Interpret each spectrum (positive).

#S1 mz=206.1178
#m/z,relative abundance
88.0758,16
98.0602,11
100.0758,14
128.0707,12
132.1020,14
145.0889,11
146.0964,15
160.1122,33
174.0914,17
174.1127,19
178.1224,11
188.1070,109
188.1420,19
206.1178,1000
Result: Composition C12H16NO2+; not identified further. Estimated probability 0.98. It comes off at 0.7 min.
Peak formulas, by exact mass: 88.0758 = C4H10NO+ | 98.0602 = C5H8NO+ | 100.0758 = C5H10NO+ | 128.0707 = C6H10NO2+ (C6H6 lost) | 146.0964 = C10H12N+ (C2H4O2 lost) | 160.1122 = C11H14N+ (CH2O2 lost) | 174.0914 = C11H12NO+ (CH4O lost) | 178.1224 = C11H16NO+ (CO lost) | 188.1070 = C12H14NO+ (H2O lost) | 206.1178 = C12H16NO2+ precursor

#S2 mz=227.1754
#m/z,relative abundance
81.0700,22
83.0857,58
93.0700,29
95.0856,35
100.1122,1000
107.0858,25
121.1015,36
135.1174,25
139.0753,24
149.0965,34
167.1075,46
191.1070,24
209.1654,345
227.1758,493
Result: Composition C12H23N2O2+; not identified further. Estimated probability 1.00. It comes off at 0.2 min.
Peak formulas, by exact mass: 83.0857 = C6H11+ | 100.1122 = C6H14N+ | 167.1075 = C10H15O2+ (C2H8N2 lost) | 209.1654 = C12H21N2O+ (H2O lost) | 227.1758 = C12H23N2O2+ precursor

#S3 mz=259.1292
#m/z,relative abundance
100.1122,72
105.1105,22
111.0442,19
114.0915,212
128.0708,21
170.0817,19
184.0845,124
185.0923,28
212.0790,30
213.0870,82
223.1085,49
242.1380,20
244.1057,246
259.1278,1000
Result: Ion C11H19N2O5+, likely [M+H]+ of C11H18N2O5; structure open. Class: Carboxylic acids and derivatives. Estimated probability 0.93. It comes off at 0.7 min.
Peak formulas, by exact mass: 100.1122 = C6H14N+ | 111.0442 = C6H7O2+ | 114.0915 = C6H12NO+ | 128.0708 = C6H10NO2+ | 170.0817 = C8H12NO3+ (C3H7NO2 lost) | 184.0845 = C8H12N2O3+• | 185.0923 = C8H13N2O3+ (C3H6O2 lost) | 212.0790 = C9H12N2O4+• | 213.0870 = C9H13N2O4+ (C2H6O lost) | 223.1085 = C11H15N2O3+ (2 H2O lost) | 244.1057 = C10H16N2O5+• | 259.1278 = C11H19N2O5+ precursor

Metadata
Source given for the study: Ocean Environmental Samples
Mass spectrometer: Q Exactive
Study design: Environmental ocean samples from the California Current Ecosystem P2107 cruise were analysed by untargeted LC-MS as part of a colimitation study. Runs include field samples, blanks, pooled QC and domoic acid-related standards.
Sample metadata: method: Q Exactive
Title: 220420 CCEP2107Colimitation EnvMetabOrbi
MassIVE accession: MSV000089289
